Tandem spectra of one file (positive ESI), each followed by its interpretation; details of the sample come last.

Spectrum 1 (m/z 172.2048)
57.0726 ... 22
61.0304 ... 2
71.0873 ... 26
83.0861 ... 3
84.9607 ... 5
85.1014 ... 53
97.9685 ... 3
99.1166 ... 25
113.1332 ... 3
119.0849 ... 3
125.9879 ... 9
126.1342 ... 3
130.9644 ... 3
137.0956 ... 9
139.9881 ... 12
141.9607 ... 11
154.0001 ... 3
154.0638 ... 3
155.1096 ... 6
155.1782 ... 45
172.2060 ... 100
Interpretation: The ion is C11H26N+. Class: Organonitrogen compounds. Confidence 1.00. RT = 14.5 min.
Peak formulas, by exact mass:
83.0861 = C6H11+
85.1014 = C6H13+
99.1166 = C7H15+
113.1332 = C8H17+
155.1782 = C11H23+
172.2060 = C11H26N+ precursor

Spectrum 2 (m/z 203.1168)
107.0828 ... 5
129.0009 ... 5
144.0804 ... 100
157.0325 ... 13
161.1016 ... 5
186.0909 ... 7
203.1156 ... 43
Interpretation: Likely formula C12H14N2O ([M+H]+, ion C12H15N2O+). Confidence 0.96. RT = 14.5 min.
Ranked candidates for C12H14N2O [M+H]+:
0.35 N-Acetyltryptamine, CC(=O)NCCc1c[nH]c2ccccc12
0.65 not listed
Peak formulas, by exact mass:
144.0804 = C10H10N+
186.0909 = C12H12NO+
203.1156 = C12H15N2O+ precursor

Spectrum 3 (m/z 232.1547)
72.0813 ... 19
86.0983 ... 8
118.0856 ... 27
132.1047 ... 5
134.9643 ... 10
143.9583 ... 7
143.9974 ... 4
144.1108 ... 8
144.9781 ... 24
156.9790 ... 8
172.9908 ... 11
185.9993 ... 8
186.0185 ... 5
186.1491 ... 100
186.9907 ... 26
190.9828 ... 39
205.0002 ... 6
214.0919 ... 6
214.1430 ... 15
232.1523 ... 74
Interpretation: The ion is C11H22NO4+. Class: Carboxylic acids and derivatives. Confidence 0.93. RT = 14.5 min.
Peak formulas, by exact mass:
72.0813 = C4H10N+
118.0856 = C5H12NO2+
186.1491 = C10H20NO2+
214.1430 = C11H20NO3+
232.1523 = C11H22NO4+ precursor

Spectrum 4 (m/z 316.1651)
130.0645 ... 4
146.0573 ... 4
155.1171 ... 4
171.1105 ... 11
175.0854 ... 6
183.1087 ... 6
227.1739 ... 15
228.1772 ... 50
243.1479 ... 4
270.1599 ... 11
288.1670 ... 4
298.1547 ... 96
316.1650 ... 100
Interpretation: Likely formula C17H21N3O3 ([M+H]+, ion C17H22N3O3+). Confidence 0.95. RT = 14.5 min.
Ranked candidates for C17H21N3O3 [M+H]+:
0.22 CC(C)CC1NC(=O)C2CC3(O)c4ccccc4NC3N2C1=O
0.05 CCC(C)C1NC(=O)C2CC3(O)c4ccccc4NC3N2C1=O (in silico)
0.73 not listed
Peak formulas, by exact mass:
130.0645 = C9H8N+
146.0573 = C4H8N3O3+
155.1171 = C8H15N2O+
175.0854 = C10H11N2O+
243.1479 = C15H19N2O+
270.1599 = C16H20N3O+
298.1547 = C17H20N3O2+
316.1650 = C17H22N3O3+ precursor

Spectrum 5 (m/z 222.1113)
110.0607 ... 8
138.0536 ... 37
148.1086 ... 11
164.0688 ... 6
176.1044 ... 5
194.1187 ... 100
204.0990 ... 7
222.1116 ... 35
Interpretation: Likely formula C12H15NO3 ([M+H]+, ion C12H16NO3+). Confidence 0.79. RT = 14.7 min.
Peak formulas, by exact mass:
110.0607 = C6H8NO+
138.0536 = C7H8NO2+
194.1187 = C11H16NO2+
222.1116 = C12H16NO3+ precursor

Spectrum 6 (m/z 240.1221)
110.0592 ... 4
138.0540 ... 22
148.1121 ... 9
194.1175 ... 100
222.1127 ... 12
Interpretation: Likely formula C12H17NO4 ([M+H]+, ion C12H18NO4+). Confidence 0.98. RT = 14.7 min.
Peak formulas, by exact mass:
110.0592 = C6H8NO+
138.0540 = C7H8NO2+
148.1121 = C10H14N+
194.1175 = C11H16NO2+
222.1127 = C12H16NO3+

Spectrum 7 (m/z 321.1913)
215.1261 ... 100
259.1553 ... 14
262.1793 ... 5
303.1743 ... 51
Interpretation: Likely formula C15H28O7 ([M+H]+, ion C15H29O7+). Confidence 0.97. RT = 14.8 min.
Ranked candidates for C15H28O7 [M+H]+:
0.20 O=C(O)CCCCCCCC(=O)OCCOCCOCCO (in silico)
0.03 O=C(CCCCCCCC(=O)OCCOCCO)OCCO (in silico)
0.77 not listed
Peak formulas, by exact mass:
215.1261 = C11H19O4+
259.1553 = C13H23O5+

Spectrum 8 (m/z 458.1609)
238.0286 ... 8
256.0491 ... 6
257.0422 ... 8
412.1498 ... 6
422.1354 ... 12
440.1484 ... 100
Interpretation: Formula C20H20FN7O5 ([M+H]+), rings plus double bonds: 14. No structure assigned. RT = 14.8 min.
Peak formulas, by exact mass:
422.1354 = C20H17FN7O3+
440.1484 = C20H19FN7O4+

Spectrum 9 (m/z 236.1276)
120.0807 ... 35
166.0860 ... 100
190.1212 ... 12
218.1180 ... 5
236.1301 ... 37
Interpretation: Best ion formula, uncertain: C13H18NO3+. Class: Carboxylic acids and derivatives. Confidence 0.81. RT = 15.1 min.
Ranked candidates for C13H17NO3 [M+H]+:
0.29 2-(2-methylpropanoylamino)-3-phenylpropanoic acid, CC(C)C(=O)NC(Cc1ccccc1)C(=O)O
0.16 Phe-C4:0, CCCC(=O)NC(Cc1ccccc1)C(=O)O
0.55 not listed
Peak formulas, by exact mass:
120.0807 = C8H10N+
166.0860 = C9H12NO2+
190.1212 = C12H16NO+
218.1180 = C13H16NO2+
236.1301 = C13H18NO3+ precursor

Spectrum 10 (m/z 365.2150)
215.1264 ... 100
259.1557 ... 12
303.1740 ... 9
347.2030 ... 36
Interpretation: Likely formula C17H32O8 ([M+H]+, ion C17H33O8+). Confidence 0.98. RT = 15.1 min.
Ranked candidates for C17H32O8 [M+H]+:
0.20 O=C(O)CCCCCCCC(=O)OCCOCCOCCOCCO (in silico)
0.03 bis[2-(2-hydroxyethoxy)ethyl] nonanedioate, O=C(CCCCCCCC(=O)OCCOCCO)OCCOCCO
0.77 not listed
Peak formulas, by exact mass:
215.1264 = C11H19O4+
259.1557 = C13H23O5+

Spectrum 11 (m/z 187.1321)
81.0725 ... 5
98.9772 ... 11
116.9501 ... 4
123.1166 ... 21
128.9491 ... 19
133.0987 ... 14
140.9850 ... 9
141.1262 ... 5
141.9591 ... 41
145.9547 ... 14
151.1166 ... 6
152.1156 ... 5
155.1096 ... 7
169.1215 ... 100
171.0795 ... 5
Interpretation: Likely formula C10H18O3 ([M+H]+, ion C10H19O3+). Confidence 0.97. RT = 15.2 min.
Ranked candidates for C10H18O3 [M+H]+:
0.26 10-oxocapric acid, O=CCCCCCCCCC(=O)O
0.09 9-oxo capric acid, CC(=O)CCCCCCCC(=O)O
0.06 4-Oxodecanoic acid, CCCCCCC(=O)CCC(=O)O
0.59 not listed
Peak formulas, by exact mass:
123.1166 = C9H15+
141.1262 = C9H17O+
169.1215 = C10H17O2+

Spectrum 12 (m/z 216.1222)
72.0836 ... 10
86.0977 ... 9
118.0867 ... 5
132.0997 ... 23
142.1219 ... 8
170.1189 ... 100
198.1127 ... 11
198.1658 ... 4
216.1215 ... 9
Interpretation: Likely formula C10H17NO4 ([M+H]+, ion C10H18NO4+). Class: Carboxylic acids and derivatives. Confidence 0.98. RT = 15.2 min.
Peak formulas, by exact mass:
86.0977 = C5H12N+
118.0867 = C5H12NO2+
142.1219 = C8H16NO+
170.1189 = C9H16NO2+
198.1127 = C10H16NO3+
216.1215 = C10H18NO4+ precursor

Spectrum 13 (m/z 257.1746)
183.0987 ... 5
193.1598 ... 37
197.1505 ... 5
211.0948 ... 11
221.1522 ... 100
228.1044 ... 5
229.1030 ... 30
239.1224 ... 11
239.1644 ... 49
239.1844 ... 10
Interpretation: Likely formula C14H24O4 ([M+H]+, ion C14H25O4+). Confidence 0.91. RT = 15.2 min.
Peak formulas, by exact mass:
193.1598 = C13H21O+
221.1522 = C14H21O2+
239.1644 = C14H23O3+

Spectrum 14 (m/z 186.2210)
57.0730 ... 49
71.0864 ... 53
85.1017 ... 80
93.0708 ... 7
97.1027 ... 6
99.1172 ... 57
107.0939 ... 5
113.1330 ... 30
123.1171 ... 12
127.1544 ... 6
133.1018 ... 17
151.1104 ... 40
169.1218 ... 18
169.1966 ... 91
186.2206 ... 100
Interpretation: The ion is C12H28N+. Confidence 1.00. RT = 15.2 min.
Peak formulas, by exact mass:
71.0864 = C5H11+
85.1017 = C6H13+
99.1172 = C7H15+
113.1330 = C8H17+
169.1966 = C12H25+
186.2206 = C12H28N+ precursor

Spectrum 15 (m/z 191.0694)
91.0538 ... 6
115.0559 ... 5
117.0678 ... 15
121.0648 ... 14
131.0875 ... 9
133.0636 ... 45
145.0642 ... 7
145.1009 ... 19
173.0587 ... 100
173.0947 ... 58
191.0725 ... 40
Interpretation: The ion is C11H11O3+. Confidence 0.99. RT = 15.2 min.
Peak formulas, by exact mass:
91.0538 = C7H7+
121.0648 = C8H9O+
133.0636 = C9H9O+
145.0642 = C10H9O+
173.0587 = C11H9O2+
191.0725 = C11H11O3+ precursor

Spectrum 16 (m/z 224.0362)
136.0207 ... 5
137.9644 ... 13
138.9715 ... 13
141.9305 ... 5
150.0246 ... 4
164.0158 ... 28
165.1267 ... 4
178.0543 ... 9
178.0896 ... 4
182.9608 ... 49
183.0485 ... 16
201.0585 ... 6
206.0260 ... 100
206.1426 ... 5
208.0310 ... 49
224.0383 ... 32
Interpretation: Likely formula C10H9NO3S ([M+H]+, ion C10H10NO3S+). Confidence 0.97. RT = 15.2 min.
Ranked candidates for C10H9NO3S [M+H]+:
0.45 O=C(O)CCn1c(=O)sc2ccccc21
0.17 2-(3-oxo-4H-1,4-benzothiazin-2-yl)acetic acid, O=C(O)CC1Sc2ccccc2NC1=O
0.05 3-(2-Thioxo-benzooxazol-3-yl)-propionic acid, O=C(O)CCn1c(=S)oc2ccccc21
0.03 3-(3-oxo-2,1-benzothiazol-1-yl)propanoic acid, O=C(O)CCn1sc(=O)c2ccccc21
0.30 not listed
Peak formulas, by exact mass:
136.0207 = C7H6NS+
164.0158 = C8H6NOS+
206.0260 = C10H8NO2S+
224.0383 = C10H10NO3S+ precursor

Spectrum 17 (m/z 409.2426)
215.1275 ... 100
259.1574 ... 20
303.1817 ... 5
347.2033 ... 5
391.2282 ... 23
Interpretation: The ion is C19H37O9+. Another ion of the same compound would help confirm this. Confidence 0.95. RT = 15.3 min.
Peak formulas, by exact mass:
215.1275 = C11H19O4+
303.1817 = C15H27O6+

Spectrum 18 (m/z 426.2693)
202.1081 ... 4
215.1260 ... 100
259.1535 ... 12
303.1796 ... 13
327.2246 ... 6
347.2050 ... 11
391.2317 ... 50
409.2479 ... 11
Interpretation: Likely formula C19H36O9 ([M+NH4]+, ion C19H40NO9+). Confidence 0.96. RT = 15.4 min.
Ranked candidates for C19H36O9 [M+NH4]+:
0.19 O=C(O)CCCCCCCC(=O)OCCOCCOCCOCCOCCO (in silico)
0.81 not listed
Peak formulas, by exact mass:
202.1081 = C9H16NO4+
215.1260 = C11H19O4+
347.2050 = C17H31O7+
391.2317 = C19H35O8+

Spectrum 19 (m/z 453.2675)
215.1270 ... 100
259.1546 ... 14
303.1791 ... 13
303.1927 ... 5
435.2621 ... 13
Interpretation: The ion is C21H41O10+. Another ion of the same compound would help confirm this. Confidence 0.96. RT = 15.5 min.
Peak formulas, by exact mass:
215.1270 = C11H19O4+
259.1546 = C13H23O5+
303.1791 = C15H27O6+
435.2621 = C21H39O9+

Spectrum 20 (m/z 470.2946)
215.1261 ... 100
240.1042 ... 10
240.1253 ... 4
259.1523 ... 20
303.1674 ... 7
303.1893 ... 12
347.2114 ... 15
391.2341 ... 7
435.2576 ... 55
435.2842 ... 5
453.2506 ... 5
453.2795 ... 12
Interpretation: Likely formula C21H40O10 ([M+NH4]+, ion C21H44NO10+). Confidence 0.91. RT = 15.5 min.
Ranked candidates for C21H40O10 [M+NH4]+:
0.21 O=C(O)CCCCCCCC(=O)OCCOCCOCCOCCOCCOCCO (in silico)
0.79 not listed
Peak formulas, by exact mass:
215.1261 = C11H19O4+
391.2341 = C19H35O8+
435.2576 = C21H39O9+

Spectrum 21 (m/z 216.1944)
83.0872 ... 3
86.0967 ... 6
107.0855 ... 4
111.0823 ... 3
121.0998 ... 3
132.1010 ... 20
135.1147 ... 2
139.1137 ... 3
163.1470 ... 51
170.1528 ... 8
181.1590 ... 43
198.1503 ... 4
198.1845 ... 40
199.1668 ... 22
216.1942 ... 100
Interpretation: The ion is C12H26NO2+. Confidence 1.00. RT = 15.6 min.
Peak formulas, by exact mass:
86.0967 = C5H12N+
107.0855 = C8H11+
121.0998 = C9H13+
132.1010 = C6H14NO2+
163.1470 = C12H19+
170.1528 = C10H20NO+
181.1590 = C12H21O+
198.1845 = C12H24NO+
216.1942 = C12H26NO2+ precursor

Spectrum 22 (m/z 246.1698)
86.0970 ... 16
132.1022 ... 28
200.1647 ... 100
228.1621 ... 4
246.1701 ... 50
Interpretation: The ion is C12H24NO4+. Confidence 1.00. RT = 15.7 min.
Peak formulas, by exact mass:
86.0970 = C5H12N+
132.1022 = C6H14NO2+
200.1647 = C11H22NO2+
246.1701 = C12H24NO4+ precursor

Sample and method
Mass spectrometer: TripleTOF 5600
Study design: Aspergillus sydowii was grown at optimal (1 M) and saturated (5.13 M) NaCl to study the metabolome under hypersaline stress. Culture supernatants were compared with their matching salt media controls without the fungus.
Preparation in this study: Cell-free supernatant lyophilized, extracted with cold acetone, resuspended in water:acetonitrile 95:5. Phenyl-Hexyl nanoLC, TripleTOF 5600+ ESI positive, data-dependent acquisition.
Run type: pooled QC
Method: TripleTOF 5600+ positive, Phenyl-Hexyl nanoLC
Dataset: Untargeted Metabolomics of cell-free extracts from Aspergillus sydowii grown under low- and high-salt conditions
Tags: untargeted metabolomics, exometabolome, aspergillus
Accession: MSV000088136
